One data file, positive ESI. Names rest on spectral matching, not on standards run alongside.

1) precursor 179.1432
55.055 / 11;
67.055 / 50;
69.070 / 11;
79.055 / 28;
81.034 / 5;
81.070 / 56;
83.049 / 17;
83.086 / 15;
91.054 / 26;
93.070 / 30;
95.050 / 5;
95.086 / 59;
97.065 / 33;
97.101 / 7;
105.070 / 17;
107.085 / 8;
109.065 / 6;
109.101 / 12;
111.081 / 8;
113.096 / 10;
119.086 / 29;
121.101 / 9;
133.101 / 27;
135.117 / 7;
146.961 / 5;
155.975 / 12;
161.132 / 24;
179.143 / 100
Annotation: Ion formula C12H19O+; adduct and structure open. Possibly formed in the source. Estimated probability 1.00. Retention 7.5 min.
Peak assignments: m/z 55.055 C4H7+ (C8H12O lost); m/z 67.055 C5H7+ (C7H12O lost); m/z 69.070 C5H9+ (C7H10O lost); m/z 79.055 C6H7+ (C6H12O lost); m/z 81.034 C5H5O+ (C7H14 lost); m/z 81.070 C6H9+ (C6H10O lost); m/z 83.049 C5H7O+ (C7H12 lost); m/z 83.086 C6H11+ (C6H8O lost); m/z 91.054 C7H7+ (C5H12O lost); m/z 93.070 C7H9+ (C5H10O lost); m/z 95.050 C6H7O+ (C6H12 lost); m/z 95.086 C7H11+ (C5H8O lost); m/z 97.065 C6H9O+ (C6H10 lost); m/z 97.101 C7H13+ (C5H6O lost); m/z 105.070 C8H9+ (C4H10O lost); m/z 107.085 C8H11+ (C4H8O lost); m/z 109.065 C7H9O+ (C5H10 lost); m/z 109.101 C8H13+ (C4H6O lost); m/z 111.081 C7H11O+ (C5H8 lost); m/z 113.096 C7H13O+ (C5H6 lost); m/z 119.086 C9H11+ (C3H8O lost); m/z 133.101 C10H13+ (C2H6O lost); m/z 135.117 C10H15+ (C2H4O lost); m/z 161.132 C12H17+ (H2O lost); m/z 179.143 C12H19O+ (precursor)

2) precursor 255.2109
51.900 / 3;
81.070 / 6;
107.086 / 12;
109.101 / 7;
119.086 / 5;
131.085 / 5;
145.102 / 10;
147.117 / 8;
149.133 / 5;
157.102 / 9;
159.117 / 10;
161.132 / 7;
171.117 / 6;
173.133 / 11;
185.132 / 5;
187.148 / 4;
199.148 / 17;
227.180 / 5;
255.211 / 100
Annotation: Ion formula C19H27+; adduct and structure open. Estimated probability 1.00. Retention 7.6 min.
Peak assignments: m/z 81.070 C6H9+ (C13H18 lost); m/z 107.086 C8H11+ (C11H16 lost); m/z 109.101 C8H13+ (C11H14 lost); m/z 119.086 C9H11+ (C10H16 lost); m/z 131.085 C10H11+ (C9H16 lost); m/z 145.102 C11H13+ (C8H14 lost); m/z 147.117 C11H15+ (C8H12 lost); m/z 149.133 C11H17+ (C8H10 lost); m/z 157.102 C12H13+ (C7H14 lost); m/z 159.117 C12H15+ (C7H12 lost); m/z 161.132 C12H17+ (C7H10 lost); m/z 171.117 C13H15+ (C6H12 lost); m/z 173.133 C13H17+ (C6H10 lost); m/z 185.132 C14H17+ (C5H10 lost); m/z 187.148 C14H19+ (C5H8 lost); m/z 199.148 C15H19+ (C4H8 lost); m/z 227.180 C17H23+ (C2H4 lost); m/z 255.211 C19H27+ (precursor)

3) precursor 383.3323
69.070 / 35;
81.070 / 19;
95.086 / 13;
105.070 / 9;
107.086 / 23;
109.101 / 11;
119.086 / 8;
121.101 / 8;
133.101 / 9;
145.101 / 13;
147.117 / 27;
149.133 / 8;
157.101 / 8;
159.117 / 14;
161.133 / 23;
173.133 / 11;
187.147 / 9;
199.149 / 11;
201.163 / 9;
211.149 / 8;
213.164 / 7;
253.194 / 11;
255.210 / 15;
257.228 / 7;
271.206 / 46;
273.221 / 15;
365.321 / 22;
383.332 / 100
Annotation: Ion formula C27H43O+; adduct and structure open. Likely class: Steroids and steroid derivatives. Estimated probability 0.99. Retention 7.6 min.
Peak assignments: m/z 69.070 C5H9+; m/z 81.070 C6H9+; m/z 95.086 C7H11+; m/z 105.070 C8H9+; m/z 107.086 C8H11+; m/z 109.101 C8H13+; m/z 119.086 C9H11+; m/z 133.101 C10H13+; m/z 145.101 C11H13+; m/z 147.117 C11H15+; m/z 149.133 C11H17+; m/z 157.101 C12H13+; m/z 159.117 C12H15+; m/z 161.133 C12H17+; m/z 173.133 C13H17+; m/z 187.147 C14H19+ (C13H24O lost); m/z 199.149 C15H19+ (C12H24O lost); m/z 211.149 C16H19+ (C11H24O lost); m/z 213.164 C16H21+ (C11H22O lost); m/z 255.210 C19H27+ (C8H16O lost); m/z 271.206 C19H27O+ (C8H16 lost); m/z 273.221 C19H29O+ (C8H14 lost); m/z 365.321 C27H41+ (H2O lost); m/z 383.332 C27H43O+ (precursor)
Possible structures (probability): CC(C)CC=CC(C)C1C(O)CC2C3CC=C4CC(O)CCC4(C)C3CCC21C as [M+H-H2O]+ 18%; CC(C)CC=CC(C)C1CC=C2C3=C(CCC21C)C1(C)CCC(O)CC1CC3 as [M+H]+ 7%; CC(C)CC=CC(C)(O)C1CCC2C3CC=C4CC(O)CCC4(C)C3CCC21C as [M+H-H2O]+ 4%; none of these 71%

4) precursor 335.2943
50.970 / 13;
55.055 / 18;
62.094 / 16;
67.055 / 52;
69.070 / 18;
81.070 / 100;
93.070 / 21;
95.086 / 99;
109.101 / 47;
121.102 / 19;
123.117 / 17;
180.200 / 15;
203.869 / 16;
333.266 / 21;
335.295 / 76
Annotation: Ion formula C22H39O2+; adduct and structure open. Estimated probability 1.00. Retention 7.6 min.
Peak assignments: m/z 55.055 C4H7+; m/z 67.055 C5H7+; m/z 69.070 C5H9+; m/z 81.070 C6H9+; m/z 93.070 C7H9+; m/z 95.086 C7H11+; m/z 109.101 C8H13+; m/z 123.117 C9H15+; m/z 335.295 C22H39O2+ (precursor)

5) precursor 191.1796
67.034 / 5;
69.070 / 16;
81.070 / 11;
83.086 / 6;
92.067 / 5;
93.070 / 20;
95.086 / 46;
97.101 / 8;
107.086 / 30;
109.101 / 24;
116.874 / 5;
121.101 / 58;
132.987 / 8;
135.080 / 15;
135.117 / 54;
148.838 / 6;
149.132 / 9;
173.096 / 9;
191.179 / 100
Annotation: Ion formula C14H23+; adduct and structure open. Estimated probability 1.00. Retention 7.8 min.
Peak assignments: m/z 69.070 C5H9+ (C9H14 lost); m/z 81.070 C6H9+ (C8H14 lost); m/z 83.086 C6H11+ (C8H12 lost); m/z 93.070 C7H9+ (C7H14 lost); m/z 95.086 C7H11+ (C7H12 lost); m/z 97.101 C7H13+ (C7H10 lost); m/z 107.086 C8H11+ (C6H12 lost); m/z 109.101 C8H13+ (C6H10 lost); m/z 135.117 C10H15+ (C4H8 lost); m/z 149.132 C11H17+ (C3H6 lost); m/z 191.179 C14H23+ (precursor)

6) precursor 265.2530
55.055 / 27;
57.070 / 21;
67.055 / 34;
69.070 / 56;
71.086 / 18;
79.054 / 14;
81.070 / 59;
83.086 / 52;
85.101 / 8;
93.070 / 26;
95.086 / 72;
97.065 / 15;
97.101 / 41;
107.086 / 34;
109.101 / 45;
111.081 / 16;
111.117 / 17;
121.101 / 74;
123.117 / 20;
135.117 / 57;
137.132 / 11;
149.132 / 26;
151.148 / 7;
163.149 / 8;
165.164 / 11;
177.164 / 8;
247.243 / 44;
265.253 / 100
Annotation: C18H34O2, seen as [M+H-H2O]+: FA 18:1. The chain is known only by its carbons and double bonds. Belongs to fatty acid. Retention 7.8 min.
Peak assignments: m/z 55.055 C4H7+; m/z 57.070 C4H9+; m/z 67.055 C5H7+ (C13H26O lost); m/z 69.070 C5H9+ (C13H24O lost); m/z 71.086 C5H11+ (C13H22O lost); m/z 79.054 C6H7+ (C12H26O lost); m/z 81.070 C6H9+ (C12H24O lost); m/z 83.086 C6H11+ (C12H22O lost); m/z 85.101 C6H13+ (C12H20O lost); m/z 93.070 C7H9+ (C11H24O lost); m/z 95.086 C7H11+ (C11H22O lost); m/z 97.065 C6H9O+ (C12H24 lost); m/z 97.101 C7H13+ (C11H20O lost); m/z 107.086 C8H11+ (C10H22O lost); m/z 109.101 C8H13+ (C10H20O lost); m/z 111.081 C7H11O+ (C11H22 lost); m/z 111.117 C8H15+ (C10H18O lost); m/z 123.117 C9H15+ (C9H18O lost); m/z 135.117 C10H15+ (C8H18O lost); m/z 137.132 C10H17+ (C8H16O lost); m/z 149.132 C11H17+ (C7H16O lost); m/z 151.148 C11H19+ (C7H14O lost); m/z 163.149 C12H19+ (C6H14O lost); m/z 165.164 C12H21+ (C6H12O lost); m/z 177.164 C13H21+ (C5H12O lost); m/z 247.243 C18H31+ (H2O lost); m/z 265.253 C18H33O+ (precursor)

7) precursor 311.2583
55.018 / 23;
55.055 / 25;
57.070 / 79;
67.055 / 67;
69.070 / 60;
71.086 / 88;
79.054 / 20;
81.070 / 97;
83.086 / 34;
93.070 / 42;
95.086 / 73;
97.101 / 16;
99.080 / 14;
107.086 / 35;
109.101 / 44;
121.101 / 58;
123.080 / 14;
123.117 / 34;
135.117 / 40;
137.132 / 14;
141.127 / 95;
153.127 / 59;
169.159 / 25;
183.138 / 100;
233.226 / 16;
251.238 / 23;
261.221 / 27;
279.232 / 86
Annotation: Ion formula C19H35O3+; adduct and structure open. Estimated probability 1.00. Retention 7.9 min.
Peak assignments: m/z 55.018 C3H3O+; m/z 55.055 C4H7+; m/z 57.070 C4H9+; m/z 67.055 C5H7+; m/z 69.070 C5H9+; m/z 71.086 C5H11+; m/z 79.054 C6H7+; m/z 81.070 C6H9+; m/z 83.086 C6H11+; m/z 93.070 C7H9+; m/z 95.086 C7H11+; m/z 97.101 C7H13+; m/z 99.080 C6H11O+; m/z 107.086 C8H11+; m/z 109.101 C8H13+; m/z 123.080 C8H11O+ (C11H24O2 lost); m/z 123.117 C9H15+ (C10H20O3 lost); m/z 135.117 C10H15+ (C9H20O3 lost); m/z 137.132 C10H17+ (C9H18O3 lost); m/z 141.127 C9H17O+ (C10H18O2 lost); m/z 153.127 C10H17O+ (C9H18O2 lost); m/z 169.159 C11H21O+ (C8H14O2 lost); m/z 183.138 C11H19O2+ (C8H16O lost); m/z 233.226 C17H29+ (C2H6O3 lost); m/z 251.238 C17H31O+ (C2H4O2 lost); m/z 261.221 C18H29O+ (CH6O2 lost); m/z 279.232 C18H31O2+ (CH4O lost)

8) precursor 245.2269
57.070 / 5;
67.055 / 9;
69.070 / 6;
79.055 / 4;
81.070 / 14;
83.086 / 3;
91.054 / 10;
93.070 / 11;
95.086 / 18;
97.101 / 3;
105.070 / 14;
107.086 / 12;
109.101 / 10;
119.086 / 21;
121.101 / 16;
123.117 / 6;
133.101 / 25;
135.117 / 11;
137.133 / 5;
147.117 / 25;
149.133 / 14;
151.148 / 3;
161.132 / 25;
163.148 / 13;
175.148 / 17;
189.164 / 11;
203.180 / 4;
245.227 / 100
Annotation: Ion formula C18H29+; adduct and structure open. Estimated probability 1.00. Retention 7.9 min.
Peak assignments: m/z 57.070 C4H9+ (C14H20 lost); m/z 67.055 C5H7+ (C13H22 lost); m/z 69.070 C5H9+ (C13H20 lost); m/z 79.055 C6H7+ (C12H22 lost); m/z 81.070 C6H9+ (C12H20 lost); m/z 83.086 C6H11+ (C12H18 lost); m/z 91.054 C7H7+ (C11H22 lost); m/z 93.070 C7H9+ (C11H20 lost); m/z 95.086 C7H11+ (C11H18 lost); m/z 97.101 C7H13+ (C11H16 lost); m/z 105.070 C8H9+ (C10H20 lost); m/z 107.086 C8H11+ (C10H18 lost); m/z 109.101 C8H13+ (C10H16 lost); m/z 119.086 C9H11+ (C9H18 lost); m/z 123.117 C9H15+ (C9H14 lost); m/z 133.101 C10H13+ (C8H16 lost); m/z 135.117 C10H15+ (C8H14 lost); m/z 137.133 C10H17+ (C8H12 lost); m/z 147.117 C11H15+ (C7H14 lost); m/z 149.133 C11H17+ (C7H12 lost); m/z 151.148 C11H19+ (C7H10 lost); m/z 161.132 C12H17+ (C6H12 lost); m/z 163.148 C12H19+ (C6H10 lost); m/z 175.148 C13H19+ (C5H10 lost); m/z 189.164 C14H21+ (C4H8 lost); m/z 203.180 C15H23+ (C3H6 lost); m/z 245.227 C18H29+ (precursor)

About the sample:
Source given for the study: environmental samples
Mass spectrometer: Q Exactive
Sample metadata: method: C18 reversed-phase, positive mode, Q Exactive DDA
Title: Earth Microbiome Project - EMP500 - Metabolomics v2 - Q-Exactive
